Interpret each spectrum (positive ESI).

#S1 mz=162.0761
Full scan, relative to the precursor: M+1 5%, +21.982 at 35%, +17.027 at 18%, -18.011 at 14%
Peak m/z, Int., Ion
70.065, 127, C4H8N+ (C2H4O4 lost)
73.029, 999, C3H5O2+ (C3H7NO2 lost)
98.930, 57, 
116.071, 335, C5H10NO2+ (CH2O2 lost)
117.903, 75, 
ID: Ion formula C6H12NO4+; adduct and structure open. Retention 0.6 min. Energy setting: 35.

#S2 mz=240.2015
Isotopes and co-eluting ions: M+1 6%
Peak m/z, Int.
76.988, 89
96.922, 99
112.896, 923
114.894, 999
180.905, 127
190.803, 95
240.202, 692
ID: Not annotated. Retention 0.6 min. Energy setting: 35.

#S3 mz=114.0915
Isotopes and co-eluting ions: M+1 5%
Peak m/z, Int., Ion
54.947, 18, 
55.054, 55, C4H7+ (C2H5NO lost)
67.055, 30, C5H7+ (CH5NO lost)
69.070, 122, C5H9+ (CH3NO lost)
70.065, 19, C4H8N+ (C2H4O lost)
79.055, 129, C6H7+ (H2O + NH3 lost)
95.049, 21, 
96.081, 77, C6H10N+ (H2O lost)
105.114, 19, 
114.092, 999, C6H12NO+ (precursor)
ID: Ion formula C6H12NO+; adduct and structure open. Retention 0.6 min. Energy setting: 35.

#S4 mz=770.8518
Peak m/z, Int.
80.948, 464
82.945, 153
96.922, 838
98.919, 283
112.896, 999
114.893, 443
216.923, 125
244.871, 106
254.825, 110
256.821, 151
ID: Not annotated. Retention 0.6 min. Energy setting: 35.

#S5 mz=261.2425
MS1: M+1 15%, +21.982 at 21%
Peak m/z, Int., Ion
57.070, 368, C4H9+
58.940, 34, 
59.050, 999, C3H7O+
67.056, 31, 
71.086, 281, C5H11+
83.086, 38, 
85.102, 154, C6H13+
103.076, 284, C5H11O2+
ID: Ion C15H33O3+, likely [M+H]+ of C15H32O3; structure open. Retention 0.6 min. Energy setting: 35.
Ranked candidates for C15H32O3 [M+H]+: 1-[2-(2-methoxyethoxy)ethoxy]decane, CCCCCCCCCCOCCOCCOC: 0.45; none of these: 0.55

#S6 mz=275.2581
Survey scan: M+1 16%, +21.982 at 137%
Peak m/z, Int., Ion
57.070, 536, C4H9+
59.050, 999, C3H7O+
69.070, 52, C5H9+
71.086, 472, C5H11+
85.102, 403, C6H13+
90.977, 174, 
117.092, 50, C6H13O2+
ID: Ion C16H35O3+, likely [M+H]+ of C16H34O3; structure open. Retention 0.6 min. Energy setting: 35.
Ranked candidates for C16H34O3 [M+H]+: 1-(1-decoxypropan-2-yloxy)propan-2-ol, CCCCCCCCCCOCC(C)OCC(C)O: 0.11; CC(C)CCCC(C)CCOCC(C)OCC(C)O (in silico): 0.08; none of these: 0.81

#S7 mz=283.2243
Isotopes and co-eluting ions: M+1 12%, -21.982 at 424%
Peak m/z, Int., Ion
55.054, 309, C4H7+
57.070, 385, C4H9+
69.070, 237, C5H9+
81.070, 209, C6H9+
95.086, 196, C7H11+
109.102, 156, C8H13+
202.938, 159, 
213.838, 144, 
252.760, 158, 
283.225, 999, C15H32NaO3+ (precursor)
ID: Ion C15H32NaO3+, likely [M+Na]+ of C15H32O3; structure open. Another ion of the same compound would help confirm this. Retention 0.5 min. Energy setting: 35.

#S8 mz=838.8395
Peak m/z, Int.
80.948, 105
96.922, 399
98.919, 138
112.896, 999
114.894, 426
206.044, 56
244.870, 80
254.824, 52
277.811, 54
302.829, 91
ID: No confident match or formula. Retention 0.7 min. Energy setting: 35.

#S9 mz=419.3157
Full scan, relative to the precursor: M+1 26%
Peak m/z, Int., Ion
57.070, 240, C4H9+
62.033, 53, 
65.921, 51, 
71.086, 553, C5H11+
85.102, 321, C6H13+
90.977, 126, 
149.024, 999, C8H5O3+
410.671, 54, 
ID: Level 4: C26H43O4+. Retention 0.6 min. Energy setting: 35.

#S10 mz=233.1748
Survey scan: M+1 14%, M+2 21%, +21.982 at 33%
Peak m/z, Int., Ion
57.034, 999, C3H5O+
57.934, 60, 
59.050, 392, C3H7O+
81.070, 88, C6H9+
136.134, 73, 
215.217, 80, 
222.857, 75, 
ID: Ion formula C12H25O4+; adduct and structure open. Retention 0.5 min. Energy setting: 35.
Ranked candidates: C=CCOCC(C)OCC(C)OCC(C)O as [M+H]+: 0.05; Tetrapropylene glycol, CC(O)COC(C)COC(C)COC(C)CO as [M+H-H2O]+: 0.05; none of these: 0.90

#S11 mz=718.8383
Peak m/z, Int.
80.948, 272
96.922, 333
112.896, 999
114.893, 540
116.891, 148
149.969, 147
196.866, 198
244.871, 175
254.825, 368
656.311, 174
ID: No annotation. Retention 0.7 min. Energy setting: 35.

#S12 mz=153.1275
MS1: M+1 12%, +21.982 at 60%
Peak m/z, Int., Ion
67.054, 335, C5H7+ (C5H10O lost)
69.070, 280, C5H9+ (C5H8O lost)
79.054, 317, C6H7+ (C4H10O lost)
84.960, 302, 
88.923, 192, 
95.086, 262, C7H11+ (C3H6O lost)
97.065, 999, C6H9O+ (C4H8 lost)
107.086, 398, C8H11+ (C2H6O lost)
109.102, 395, C8H13+ (C2H4O lost)
153.128, 900, C10H17O+ (precursor)
ID: Ion formula C10H17O+; adduct and structure open. Retention 0.6 min. Energy setting: 35.

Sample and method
Sample origin: Vibrio cholerae
MS platform: Thermo Fusion Orbitrap
This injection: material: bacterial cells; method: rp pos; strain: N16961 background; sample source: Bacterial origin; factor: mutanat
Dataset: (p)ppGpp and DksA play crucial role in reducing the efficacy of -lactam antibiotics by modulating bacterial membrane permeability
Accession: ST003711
